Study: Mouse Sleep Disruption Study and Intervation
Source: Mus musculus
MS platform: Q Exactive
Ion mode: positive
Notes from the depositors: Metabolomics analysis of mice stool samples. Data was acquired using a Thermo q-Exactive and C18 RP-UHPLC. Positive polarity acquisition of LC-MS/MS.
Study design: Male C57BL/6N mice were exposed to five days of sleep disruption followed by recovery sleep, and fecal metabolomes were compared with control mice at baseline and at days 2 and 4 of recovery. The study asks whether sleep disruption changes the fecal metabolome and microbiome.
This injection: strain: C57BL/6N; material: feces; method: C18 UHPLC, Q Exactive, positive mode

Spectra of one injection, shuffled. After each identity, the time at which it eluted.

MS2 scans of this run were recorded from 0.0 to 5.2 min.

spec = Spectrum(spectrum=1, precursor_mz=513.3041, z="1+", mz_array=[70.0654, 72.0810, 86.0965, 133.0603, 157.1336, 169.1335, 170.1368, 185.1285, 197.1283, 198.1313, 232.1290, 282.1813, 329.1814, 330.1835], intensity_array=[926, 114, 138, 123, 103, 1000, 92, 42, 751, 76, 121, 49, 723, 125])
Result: Ion C23H41N6O7+, likely [M+H]+ of C23H40N6O7; structure open. Class: Polypeptides. Retention time: 1.69 min.
Peaks:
- 70.0654: C4H8N+
- 72.0810: C4H10N+
- 86.0965: C5H12N+
- 133.0603: C4H9N2O3+
- 157.1336: C8H17N2O+
- 169.1335: C9H17N2O+
- 185.1285: C9H17N2O2+
- 197.1283: C10H17N2O2+
- 232.1290: C9H18N3O4+
- 282.1813: C14H24N3O3+
- 329.1814: C14H25N4O5+
Ranked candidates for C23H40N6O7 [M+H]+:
- CCC(C)C(NC(=O)C(C)N)C(=O)N1CCCC1C(=O)NC(C(=O)NC(CC(N)=O)C(=O)O)C(C)C (in silico): 8%
- CC(C)CC(NC(=O)C(C)N)C(=O)N1CCCC1C(=O)NC(C(=O)NC(CC(N)=O)C(=O)O)C(C)C (in silico): 4%
- not listed: 88%

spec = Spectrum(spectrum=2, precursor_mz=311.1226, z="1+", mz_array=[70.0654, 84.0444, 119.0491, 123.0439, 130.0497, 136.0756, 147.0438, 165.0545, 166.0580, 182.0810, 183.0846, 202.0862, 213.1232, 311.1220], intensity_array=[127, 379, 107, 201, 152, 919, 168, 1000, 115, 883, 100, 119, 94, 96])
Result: Neutral formula C14H18N2O6 ([M+H]+); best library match Glutamyltyrosine, SMILES NC(CCC(O)=NC(Cc1ccc(O)cc1)C(=O)O)C(=O)O. The isomer alpha-Glutamyl-Tyrosine (NC(CCC(=O)O)C(=O)NC(Cc1ccc(O)cc1)C(=O)O) fits about as well. Class: Carboxylic acids and derivatives. Retention time: 0.56 min.
Peaks:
- 84.0444: C4H6NO+
- 119.0491: C8H7O+
- 123.0439: C7H7O2+
- 130.0497: C5H8NO3+
- 136.0756: C8H10NO+
- 147.0438: C9H7O2+
- 165.0545: C9H9O3+
- 182.0810: C9H12NO3+
- 202.0862: C12H12NO2+
- 311.1220: precursor

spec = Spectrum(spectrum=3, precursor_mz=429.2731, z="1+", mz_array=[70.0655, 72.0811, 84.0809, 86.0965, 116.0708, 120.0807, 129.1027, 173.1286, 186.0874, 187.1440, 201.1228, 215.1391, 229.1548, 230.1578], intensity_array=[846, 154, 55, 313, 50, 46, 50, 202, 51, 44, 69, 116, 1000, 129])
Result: Ion C20H37N4O6+, likely [M+H]+ of C20H36N4O6; structure open. Retention time: 2.13 min.
Peaks:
- 70.0655: C4H8N+
- 72.0811: C4H10N+
- 84.0809: C5H10N+
- 86.0965: C5H12N+
- 116.0708: C5H10NO2+
- 120.0807: C8H10N+
- 129.1027: C6H13N2O+
- 173.1286: C8H17N2O2+
- 186.0874: C7H12N3O3+
- 187.1440: C9H19N2O2+
- 201.1228: C9H17N2O3+
- 215.1391: C10H19N2O3+
- 229.1548: C11H21N2O3+
Ranked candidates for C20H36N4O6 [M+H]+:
- CCC(C)C(NC(=O)C1CCCN1C(=O)C(NC(=O)C(N)C(C)O)C(C)C)C(=O)O (in silico): 9%
- CC(C)CC(NC(=O)C1CCCN1C(=O)C(NC(=O)C(N)C(C)O)C(C)C)C(=O)O (in silico): 3%
- not listed: 88%

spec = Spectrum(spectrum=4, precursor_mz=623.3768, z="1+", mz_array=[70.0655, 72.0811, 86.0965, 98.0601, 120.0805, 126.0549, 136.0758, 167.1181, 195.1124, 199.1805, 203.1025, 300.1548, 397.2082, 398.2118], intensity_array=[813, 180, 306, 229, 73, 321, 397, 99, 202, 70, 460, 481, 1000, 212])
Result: Ion C30H51N6O8+, likely [M+H]+ of C30H50N6O8; structure open. Retention time: 2.10 min.
Peaks:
- 70.0655: C4H8N+
- 72.0811: C4H10N+
- 86.0965: C5H12N+
- 98.0601: C5H8NO+
- 120.0805: C8H10N+
- 126.0549: C6H8NO2+
- 136.0758: C8H10NO+
- 167.1181: C9H15N2O+
- 195.1124: C10H15N2O2+
- 199.1805: C11H23N2O+
- 203.1025: C8H15N2O4+
- 300.1548: C13H22N3O5+
- 397.2082: C18H29N4O6+

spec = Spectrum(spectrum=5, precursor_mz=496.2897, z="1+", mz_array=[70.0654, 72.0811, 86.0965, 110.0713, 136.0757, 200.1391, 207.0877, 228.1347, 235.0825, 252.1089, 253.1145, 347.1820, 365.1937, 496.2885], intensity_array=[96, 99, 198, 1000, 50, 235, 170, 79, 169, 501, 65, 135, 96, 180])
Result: Ion C22H38N7O6+, likely [M+H]+ of C22H37N7O6; structure open. Class: Polypeptides. Retention time: 1.87 min.
Peaks:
- 70.0654: C4H8N+
- 72.0811: C4H10N+
- 86.0965: C5H12N+
- 110.0713: C5H8N3+
- 136.0757: C8H10NO+
- 200.1391: C9H18N3O2+
- 207.0877: C9H11N4O2+
- 228.1347: C10H18N3O3+
- 235.0825: C10H11N4O3+
- 252.1089: C10H14N5O3+
- 347.1820: C16H23N6O3+
- 496.2885: precursor

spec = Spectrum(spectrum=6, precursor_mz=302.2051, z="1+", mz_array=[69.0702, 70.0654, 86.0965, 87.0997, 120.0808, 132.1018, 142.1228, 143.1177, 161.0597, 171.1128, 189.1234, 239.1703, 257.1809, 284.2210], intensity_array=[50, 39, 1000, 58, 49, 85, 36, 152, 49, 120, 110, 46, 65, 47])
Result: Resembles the [M+H]+ spectrum of Leucylvaline (CC(C)CC(N)C(=O)NC(C(=O)O)C(C)C, m/z 231.1703); the precursor differs by +C3H5NO. That gives C14H27N3O4 ([M+H]+). The formula is firmer than the structure. Retention time: 2.18 min.
Peaks:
- 69.0702: C5H9+
- 70.0654: C4H8N+
- 86.0965: C5H12N+
- 132.1018: C6H14NO2+
- 143.1177: C7H15N2O+
- 189.1234: C8H17N2O3+

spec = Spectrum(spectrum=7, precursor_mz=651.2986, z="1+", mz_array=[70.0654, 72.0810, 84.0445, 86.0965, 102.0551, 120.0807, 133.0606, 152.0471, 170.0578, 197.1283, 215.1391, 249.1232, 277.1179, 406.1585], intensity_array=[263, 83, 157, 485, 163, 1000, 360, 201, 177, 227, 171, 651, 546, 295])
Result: Ion C29H43N6O11+, likely [M+H]+ of C29H42N6O11; structure open. Class: Carboxylic acids and derivatives. Retention time: 1.98 min.
Peaks:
- 70.0654: C4H8N+
- 72.0810: C4H10N+
- 84.0445: C4H6NO+
- 86.0965: C5H12N+
- 102.0551: C4H8NO2+
- 120.0807: C8H10N+
- 133.0606: C4H9N2O3+
- 152.0471: C8H8O3+•
- 197.1283: C10H17N2O2+
- 215.1391: C10H19N2O3+
- 249.1232: C13H17N2O3+

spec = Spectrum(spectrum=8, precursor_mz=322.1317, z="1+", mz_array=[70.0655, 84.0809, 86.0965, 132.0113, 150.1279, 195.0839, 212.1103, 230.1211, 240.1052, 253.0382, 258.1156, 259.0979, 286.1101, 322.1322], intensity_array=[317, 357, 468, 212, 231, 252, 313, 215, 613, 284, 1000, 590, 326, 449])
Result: Ion C13H24NO6S+, likely [M+H]+ of C13H23NO6S; structure open. Class: Carboxylic acids and derivatives. Retention time: 2.24 min.
Peaks:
- 70.0655: C4H8N+
- 84.0809: C5H10N+
- 86.0965: C5H12N+
- 132.0113: C4H6NO2S+
- 150.1279: C10H16N+
- 195.0839: C11H15OS+
- 212.1103: C11H18NOS+
- 230.1211: C11H20NO2S+ (C2H4O4 lost)
- 240.1052: C12H18NO2S+ (CH6O4 lost)
- 258.1156: C12H20NO3S+ (CH2O2 + H2O lost)
- 286.1101: C13H20NO4S+ (2 H2O lost)
- 322.1322: precursor

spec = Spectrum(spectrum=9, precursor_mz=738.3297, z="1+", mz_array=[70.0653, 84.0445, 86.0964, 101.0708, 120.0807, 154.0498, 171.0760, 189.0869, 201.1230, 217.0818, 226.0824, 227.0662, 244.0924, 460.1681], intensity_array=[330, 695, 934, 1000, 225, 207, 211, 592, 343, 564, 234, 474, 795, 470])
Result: Ion formula C32H48N7O13+; adduct and structure open. Class: Carboxylic acids and derivatives. Retention time: 2.45 min.
Peaks:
- 70.0653: C4H8N+
- 84.0445: C4H6NO+
- 86.0964: C5H12N+
- 101.0708: C4H9N2O+
- 120.0807: C8H10N+
- 154.0498: C7H8NO3+
- 171.0760: C7H11N2O3+
- 189.0869: C7H13N2O4+
- 201.1230: C9H17N2O3+
- 460.1681: C17H26N5O10+

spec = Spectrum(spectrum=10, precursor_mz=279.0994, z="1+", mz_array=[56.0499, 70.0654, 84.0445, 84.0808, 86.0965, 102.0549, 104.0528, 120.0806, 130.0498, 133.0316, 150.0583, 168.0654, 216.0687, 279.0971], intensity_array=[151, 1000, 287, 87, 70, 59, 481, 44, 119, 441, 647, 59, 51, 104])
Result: Best structure, with high confidence: gamma-Glutamylmethionine, CSCCC(NC(=O)CCC(N)C(=O)O)C(=O)O (C10H18N2O5S, [M+H]+). Retention time: 0.51 min.
Peaks:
- 56.0499: C3H6N+
- 70.0654: C4H8N+
- 84.0445: C4H6NO+
- 84.0808: C5H10N+
- 86.0965: C5H12N+
- 102.0549: C4H8NO2+ (piece *CCC(N)C(=O)O)
- 104.0528: C4H10NS+
- 120.0806: C8H10N+
- 130.0498: C5H8NO3+ (piece *C(=O)CCC(N)C(=O)O)
- 133.0316: C5H9O2S+ (piece *C(CCSC)C(=O)O)
- 150.0583: C5H12NO2S+ (piece *NC(CCSC)C(=O)O)
- 168.0654: C8H10NO3+
- 216.0687: C9H14NO3S+ (CH5NO2 lost)
Ranked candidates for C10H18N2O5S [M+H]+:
- gamma-Glutamylmethionine, CSCCC(NC(=O)CCC(N)C(=O)O)C(=O)O: 95%
- not listed: 5%

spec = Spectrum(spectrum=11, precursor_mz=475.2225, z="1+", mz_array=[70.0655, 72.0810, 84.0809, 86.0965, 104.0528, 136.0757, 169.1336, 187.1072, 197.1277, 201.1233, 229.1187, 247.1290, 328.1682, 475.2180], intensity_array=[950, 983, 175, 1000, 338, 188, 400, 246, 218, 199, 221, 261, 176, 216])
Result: Ion C20H35N4O7S+, likely [M+H]+ of C20H34N4O7S; structure open. Retention time: 1.61 min.
Peaks:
- 70.0655: C4H8N+
- 72.0810: C4H10N+
- 84.0809: C5H10N+
- 86.0965: C5H12N+
- 104.0528: C4H10NS+
- 136.0757: C8H10NO+
- 169.1336: C9H17N2O+
- 187.1072: C8H15N2O3+
- 197.1277: C10H17N2O2+
- 201.1233: C9H17N2O3+
- 229.1187: C10H17N2O4+
- 247.1290: C10H19N2O5+
- 328.1682: C15H26N3O3S+
- 475.2180: precursor

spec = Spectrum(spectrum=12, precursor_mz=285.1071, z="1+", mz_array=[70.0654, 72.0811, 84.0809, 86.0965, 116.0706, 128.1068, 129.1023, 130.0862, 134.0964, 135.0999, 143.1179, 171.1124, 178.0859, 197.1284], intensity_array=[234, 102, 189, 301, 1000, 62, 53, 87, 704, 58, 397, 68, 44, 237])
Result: Level 4: C12H16N2O6 | [M+H]+. Retention time: 1.68 min.
Peaks:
- 70.0654: C4H8N+
- 72.0811: C4H10N+
- 84.0809: C5H10N+
- 86.0965: C5H12N+
- 116.0706: C5H10NO2+
- 128.1068: C7H14NO+
- 129.1023: C6H13N2O+
- 130.0862: C6H12NO2+
- 134.0964: C9H12N+
- 171.1124: C8H15N2O2+
- 178.0859: C10H12NO2+
- 197.1284: C10H17N2O2+ (C2O4 lost)

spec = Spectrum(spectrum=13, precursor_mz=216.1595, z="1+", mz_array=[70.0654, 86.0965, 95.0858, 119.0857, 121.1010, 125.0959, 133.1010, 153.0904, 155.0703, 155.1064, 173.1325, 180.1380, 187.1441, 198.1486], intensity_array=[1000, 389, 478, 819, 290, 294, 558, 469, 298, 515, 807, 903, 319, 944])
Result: Best ion formula, uncertain: C11H22NO3+. Retention time: 2.15 min.
Peaks:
- 70.0654: C4H8N+
- 86.0965: C5H12N+
- 95.0858: C7H11+
- 119.0857: C9H11+ (C2H11NO3 lost)
- 121.1010: C9H13+ (C2H9NO3 lost)
- 125.0959: C8H13O+ (C3H9NO2 lost)
- 133.1010: C10H13+ (CH9NO3 lost)
- 153.0904: C9H13O2+ (C2H9NO lost)
- 155.1064: C9H15O2+ (C2H7NO lost)
- 180.1380: C11H18NO+ (2 H2O lost)
- 198.1486: C11H20NO2+ (H2O lost)

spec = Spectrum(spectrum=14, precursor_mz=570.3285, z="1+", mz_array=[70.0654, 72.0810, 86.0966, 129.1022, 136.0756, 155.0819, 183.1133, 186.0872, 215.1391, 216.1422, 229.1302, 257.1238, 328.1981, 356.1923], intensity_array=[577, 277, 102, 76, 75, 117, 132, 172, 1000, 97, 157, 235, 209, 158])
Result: Ion C25H44N7O8+, likely [M+H]+ of C25H43N7O8; structure open. Retention time: 1.80 min.
Peaks:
- 70.0654: C4H8N+
- 72.0810: C4H10N+
- 86.0966: C5H12N+
- 129.1022: C6H13N2O+
- 136.0756: C8H10NO+
- 155.0819: C7H11N2O2+
- 183.1133: C9H15N2O2+
- 186.0872: C7H12N3O3+
- 215.1391: C10H19N2O3+
- 229.1302: C9H17N4O3+
- 356.1923: C15H26N5O5+
Ranked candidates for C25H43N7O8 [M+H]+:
- CC(N)C(=O)NCC(=O)NCC(=O)NC(C)C(=O)NC(C(=O)N1CCCC1C(=O)NC(C(=O)O)C(C)C)C(C)C (in silico): 7%
- CC(NC(=O)CN)C(=O)NCC(=O)NC(C)C(=O)NC(C(=O)N1CCCC1C(=O)NC(C(=O)O)C(C)C)C(C)C (in silico): 3%
- not listed: 90%

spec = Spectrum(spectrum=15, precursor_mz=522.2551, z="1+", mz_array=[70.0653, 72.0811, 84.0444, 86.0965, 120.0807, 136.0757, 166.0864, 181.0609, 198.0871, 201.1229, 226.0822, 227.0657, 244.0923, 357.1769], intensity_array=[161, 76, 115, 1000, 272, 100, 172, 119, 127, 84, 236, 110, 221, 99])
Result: Ion C24H36N5O8+, likely [M+H]+ of C24H35N5O8; structure open. Class: Polypeptides. Retention time: 2.44 min.
Peaks:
- 70.0653: C4H8N+
- 72.0811: C4H10N+
- 84.0444: C4H6NO+
- 86.0965: C5H12N+
- 120.0807: C8H10N+
- 136.0757: C8H10NO+
- 166.0864: C9H12NO2+
- 181.0609: C8H9N2O3+
- 198.0871: C8H12N3O3+
- 201.1229: C9H17N2O3+
- 226.0822: C9H12N3O4+
- 227.0657: C9H11N2O5+
- 244.0923: C9H14N3O5+
- 357.1769: C15H25N4O6+
Ranked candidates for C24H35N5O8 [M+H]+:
- CCC(C)C(NC(=O)C(CC(=O)O)NC(=O)C(N)CCC(N)=O)C(=O)NC(Cc1ccccc1)C(=O)O (in silico): 13%
- not listed: 87%

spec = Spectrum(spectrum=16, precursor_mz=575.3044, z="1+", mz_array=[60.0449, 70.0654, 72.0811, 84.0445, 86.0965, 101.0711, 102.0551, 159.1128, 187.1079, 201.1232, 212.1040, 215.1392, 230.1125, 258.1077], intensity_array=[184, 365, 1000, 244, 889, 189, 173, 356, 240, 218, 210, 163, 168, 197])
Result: Ion C24H43N6O10+, likely [M+H]+ of C24H42N6O10; structure open. Class: Carboxylic acids and derivatives. Retention time: 1.99 min.
Peaks:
- 60.0449: C2H6NO+
- 70.0654: C4H8N+
- 72.0811: C4H10N+
- 84.0445: C4H6NO+
- 86.0965: C5H12N+
- 101.0711: C4H9N2O+
- 102.0551: C4H8NO2+
- 159.1128: C7H15N2O2+
- 187.1079: C8H15N2O3+
- 201.1232: C9H17N2O3+
- 215.1392: C10H19N2O3+
- 230.1125: C9H16N3O4+
- 258.1077: C10H16N3O5+

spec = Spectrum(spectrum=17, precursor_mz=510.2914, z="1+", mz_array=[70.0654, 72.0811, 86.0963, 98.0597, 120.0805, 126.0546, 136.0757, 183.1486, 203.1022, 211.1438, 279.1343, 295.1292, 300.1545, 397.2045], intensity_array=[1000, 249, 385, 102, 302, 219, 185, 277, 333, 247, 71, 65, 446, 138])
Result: Ion C24H40N5O7+, likely [M+H]+ of C24H39N5O7; structure open. Class: Polypeptides. Retention time: 1.42 min.
Peaks:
- 70.0654: C4H8N+
- 72.0811: C4H10N+
- 86.0963: C5H12N+
- 98.0597: C5H8NO+
- 120.0805: C8H10N+
- 126.0546: C6H8NO2+
- 136.0757: C8H10NO+
- 183.1486: C10H19N2O+
- 203.1022: C8H15N2O4+
- 211.1438: C11H19N2O2+
- 279.1343: C14H19N2O4+
- 295.1292: C14H19N2O5+
- 300.1545: C13H22N3O5+

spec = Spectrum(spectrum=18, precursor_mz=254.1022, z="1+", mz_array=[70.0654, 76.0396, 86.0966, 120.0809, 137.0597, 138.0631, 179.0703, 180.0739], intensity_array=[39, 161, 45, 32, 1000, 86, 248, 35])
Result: Ion C12H16NO5+, likely [M+H]+ of C12H15NO5; structure open. Class: Carboxylic acids and derivatives. Retention time: 1.71 min.
Peaks:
- 76.0396: C2H6NO2+
- 86.0966: C5H12N+
- 137.0597: C8H9O2+
- 179.0703: C10H11O3+ (C2H5NO2 lost)
Ranked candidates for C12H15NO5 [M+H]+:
- 2-[3-(4-hydroxy-3-methoxyphenyl)propanoylamino]acetic acid, COc1cc(CCC(=O)NCC(=O)O)ccc1O (in silico): 15%
- not listed: 85%

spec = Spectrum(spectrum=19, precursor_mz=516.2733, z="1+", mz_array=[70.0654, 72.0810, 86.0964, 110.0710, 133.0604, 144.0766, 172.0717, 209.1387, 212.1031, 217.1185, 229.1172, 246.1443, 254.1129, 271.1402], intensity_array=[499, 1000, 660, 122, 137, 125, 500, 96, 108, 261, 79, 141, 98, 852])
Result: Ion formula C21H38N7O8+; adduct and structure open. Retention time: 1.41 min.
Peaks:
- 70.0654: C4H8N+
- 72.0810: C4H10N+
- 86.0964: C5H12N+
- 110.0710: C5H8N3+
- 133.0604: C4H9N2O3+
- 144.0766: C5H10N3O2+
- 172.0717: C6H10N3O3+
- 212.1031: C9H14N3O3+
- 229.1172: C10H17N2O4+
- 246.1443: C10H20N3O4+
- 254.1129: C11H16N3O4+

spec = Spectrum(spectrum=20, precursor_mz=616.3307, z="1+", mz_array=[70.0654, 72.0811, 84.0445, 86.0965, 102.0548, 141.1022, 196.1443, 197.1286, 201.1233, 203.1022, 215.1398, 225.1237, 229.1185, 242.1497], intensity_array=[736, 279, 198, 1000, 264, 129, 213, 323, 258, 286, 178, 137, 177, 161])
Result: Ion C26H46N7O10+, likely [M+H]+ of C26H45N7O10; structure open. Retention time: 2.16 min.
Peaks:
- 70.0654: C4H8N+
- 72.0811: C4H10N+
- 84.0445: C4H6NO+
- 86.0965: C5H12N+
- 102.0548: C4H8NO2+
- 141.1022: C7H13N2O+
- 196.1443: C10H18N3O+
- 197.1286: C10H17N2O2+
- 201.1233: C9H17N2O3+
- 203.1022: C8H15N2O4+
- 215.1398: C10H19N2O3+
- 225.1237: C11H17N2O3+
- 242.1497: C11H20N3O3+

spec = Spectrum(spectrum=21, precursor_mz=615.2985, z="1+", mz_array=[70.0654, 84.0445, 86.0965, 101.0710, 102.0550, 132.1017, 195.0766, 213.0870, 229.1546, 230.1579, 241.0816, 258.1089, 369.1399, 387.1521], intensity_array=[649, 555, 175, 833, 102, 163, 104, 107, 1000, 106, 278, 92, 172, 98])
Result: Ion C26H43N6O11+, likely [M+H]+ of C26H42N6O11; structure open. Retention time: 1.74 min.
Peaks:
- 70.0654: C4H8N+
- 84.0445: C4H6NO+
- 86.0965: C5H12N+
- 101.0710: C4H9N2O+
- 102.0550: C4H8NO2+
- 132.1017: C6H14NO2+
- 195.0766: C9H11N2O3+
- 229.1546: C11H21N2O3+
- 258.1089: C10H16N3O5+

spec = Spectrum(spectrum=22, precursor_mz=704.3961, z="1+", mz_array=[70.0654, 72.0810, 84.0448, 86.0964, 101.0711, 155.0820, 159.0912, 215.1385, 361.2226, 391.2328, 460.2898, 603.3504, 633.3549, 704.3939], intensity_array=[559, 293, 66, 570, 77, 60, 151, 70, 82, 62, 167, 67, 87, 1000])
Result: Ion C32H55N7NaO9+, likely [M+Na]+ of C32H55N7O9; structure open. Class: Polypeptides. This ion alone may not settle the call. Retention time: 2.44 min.
Peaks:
- 70.0654: C4H8N+
- 72.0810: C4H10N+
- 84.0448: C4H6NO+
- 86.0964: C5H12N+
- 101.0711: C4H9N2O+
- 159.0912: C10H11N2+
- 215.1385: C10H19N2O3+
- 633.3549: C29H50N6NaO8+ (C3H5NO lost)
- 704.3939: precursor

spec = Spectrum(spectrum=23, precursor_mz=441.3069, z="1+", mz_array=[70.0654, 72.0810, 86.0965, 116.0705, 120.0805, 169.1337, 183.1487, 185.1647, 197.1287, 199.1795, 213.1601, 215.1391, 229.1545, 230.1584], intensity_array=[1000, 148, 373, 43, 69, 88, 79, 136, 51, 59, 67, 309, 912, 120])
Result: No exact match. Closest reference: diprotin A, CCC(C)C(N)C(=O)N1CCCC1C(=O)NC(C(=O)O)C(C)CC ([M+H]+ 342.2387), shifted by +99.0684 (+C5H9NO). That gives C22H40N4O5 ([M+H]+). Likely change: a valine-size residue added. The scaffold is a hypothesis. Retention time: 2.57 min.
Peaks:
- 70.0654: C4H8N+
- 72.0810: C4H10N+
- 86.0965: C5H12N+
- 116.0705: C5H10NO2+
- 169.1337: C9H17N2O+
- 183.1487: C10H19N2O+
- 185.1647: C10H21N2O+
- 197.1287: C10H17N2O2+
- 215.1391: C10H19N2O3+
- 229.1545: C11H21N2O3+

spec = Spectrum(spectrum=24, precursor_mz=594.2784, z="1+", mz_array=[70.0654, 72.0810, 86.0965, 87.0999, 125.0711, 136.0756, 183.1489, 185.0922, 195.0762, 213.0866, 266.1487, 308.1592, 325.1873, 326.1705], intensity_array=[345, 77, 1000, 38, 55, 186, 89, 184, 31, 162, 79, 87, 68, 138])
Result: Ion C27H40N5O10+, likely [M+H]+ of C27H39N5O10; structure open. Class: Polypeptides. Retention time: 1.83 min.
Peaks:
- 70.0654: C4H8N+
- 72.0810: C4H10N+
- 86.0965: C5H12N+
- 125.0711: C6H9N2O+
- 136.0756: C8H10NO+
- 183.1489: C10H19N2O+
- 185.0922: C8H13N2O3+
- 213.0866: C9H13N2O4+
- 266.1487: C13H20N3O3+
- 308.1592: C15H22N3O4+
- 326.1705: C15H24N3O5+
Ranked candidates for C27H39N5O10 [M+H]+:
- CCC(C)C(NC(=O)C1CCCN1C(=O)C(N)CC(=O)O)C(=O)NC(Cc1ccc(O)cc1)C(=O)NC(CO)C(=O)O (in silico): 19%
- not listed: 81%

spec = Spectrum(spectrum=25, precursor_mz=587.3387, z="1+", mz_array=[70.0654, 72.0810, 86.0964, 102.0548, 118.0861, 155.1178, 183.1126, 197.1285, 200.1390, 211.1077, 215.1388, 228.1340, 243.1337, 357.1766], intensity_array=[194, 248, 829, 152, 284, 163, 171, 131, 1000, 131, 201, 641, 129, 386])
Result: Ion C26H47N6O9+, likely [M+H]+ of C26H46N6O9; structure open. Retention time: 2.59 min.
Peaks:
- 70.0654: C4H8N+
- 72.0810: C4H10N+
- 86.0964: C5H12N+
- 102.0548: C4H8NO2+
- 118.0861: C5H12NO2+
- 155.1178: C8H15N2O+
- 183.1126: C9H15N2O2+
- 197.1285: C10H17N2O2+
- 200.1390: C9H18N3O2+
- 211.1077: C10H15N2O3+
- 215.1388: C10H19N2O3+
- 228.1340: C10H18N3O3+
- 357.1766: C15H25N4O6+

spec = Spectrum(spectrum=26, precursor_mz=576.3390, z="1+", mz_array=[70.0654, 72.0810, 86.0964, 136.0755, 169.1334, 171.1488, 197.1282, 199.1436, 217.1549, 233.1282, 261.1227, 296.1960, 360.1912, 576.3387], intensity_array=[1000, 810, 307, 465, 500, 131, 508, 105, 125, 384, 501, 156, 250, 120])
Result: Ion C29H46N5O7+, likely [M+H]+ of C29H45N5O7; structure open. Class: Polypeptides. Retention time: 2.52 min.
Peaks:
- 70.0654: C4H8N+
- 72.0810: C4H10N+
- 86.0964: C5H12N+
- 136.0755: C8H10NO+
- 169.1334: C9H17N2O+
- 171.1488: C9H19N2O+
- 197.1282: C10H17N2O2+
- 199.1436: C10H19N2O2+
- 217.1549: C10H21N2O3+
- 233.1282: C13H17N2O2+
- 261.1227: C14H17N2O3+
- 296.1960: C15H26N3O3+
- 360.1912: C19H26N3O4+
- 576.3387: precursor
Ranked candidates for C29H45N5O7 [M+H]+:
- CC(C)C(NC(=O)C(NC(=O)C(NC(=O)C1CCCN1C(=O)C(N)Cc1ccc(O)cc1)C(C)C)C(C)C)C(=O)O (in silico): 22%
- not listed: 78%

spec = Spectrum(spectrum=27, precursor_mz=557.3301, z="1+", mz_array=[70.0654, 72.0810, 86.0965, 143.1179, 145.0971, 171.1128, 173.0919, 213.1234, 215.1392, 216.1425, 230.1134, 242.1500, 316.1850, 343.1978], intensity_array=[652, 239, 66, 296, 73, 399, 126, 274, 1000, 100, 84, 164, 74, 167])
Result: Ion C25H45N6O8+, likely [M+H]+ of C25H44N6O8; structure open. Retention time: 1.88 min.
Peaks:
- 70.0654: C4H8N+
- 72.0810: C4H10N+
- 86.0965: C5H12N+
- 143.1179: C7H15N2O+
- 145.0971: C6H13N2O2+
- 171.1128: C8H15N2O2+
- 173.0919: C7H13N2O3+
- 213.1234: C10H17N2O3+
- 215.1392: C10H19N2O3+
- 230.1134: C9H16N3O4+
- 242.1500: C11H20N3O3+
- 343.1978: C15H27N4O5+

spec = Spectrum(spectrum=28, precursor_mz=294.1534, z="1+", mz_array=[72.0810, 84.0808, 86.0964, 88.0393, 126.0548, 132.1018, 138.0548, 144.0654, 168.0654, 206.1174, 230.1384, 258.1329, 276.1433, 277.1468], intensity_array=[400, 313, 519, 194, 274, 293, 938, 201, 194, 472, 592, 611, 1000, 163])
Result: Ion C12H24NO7+, likely [M+H]+ of C12H23NO7; structure open. Retention time: 0.42 min.
Peaks:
- 72.0810: C4H10N+
- 84.0808: C5H10N+
- 86.0964: C5H12N+
- 88.0393: C3H6NO2+
- 126.0548: C6H8NO2+
- 132.1018: C6H14NO2+
- 138.0548: C7H8NO2+
- 144.0654: C6H10NO3+
- 230.1384: C11H20NO4+ (CH2O2 + H2O lost)
- 258.1329: C12H20NO5+ (2 H2O lost)
- 276.1433: C12H22NO6+ (H2O lost)

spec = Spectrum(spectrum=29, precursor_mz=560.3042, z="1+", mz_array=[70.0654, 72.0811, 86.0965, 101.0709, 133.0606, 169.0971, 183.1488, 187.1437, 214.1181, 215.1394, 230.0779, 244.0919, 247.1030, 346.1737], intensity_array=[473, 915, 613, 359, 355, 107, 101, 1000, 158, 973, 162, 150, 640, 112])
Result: Ion C23H42N7O9+, likely [M+H]+ of C23H41N7O9; structure open. Class: Carboxylic acids and derivatives. Retention time: 0.89 min.
Peaks:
- 70.0654: C4H8N+
- 72.0811: C4H10N+
- 86.0965: C5H12N+
- 101.0709: C4H9N2O+
- 133.0606: C4H9N2O3+
- 169.0971: C8H13N2O2+
- 183.1488: C10H19N2O+
- 187.1437: C9H19N2O2+
- 214.1181: C9H16N3O3+
- 215.1394: C10H19N2O3+
- 244.0919: C9H14N3O5+
- 247.1030: C8H15N4O5+
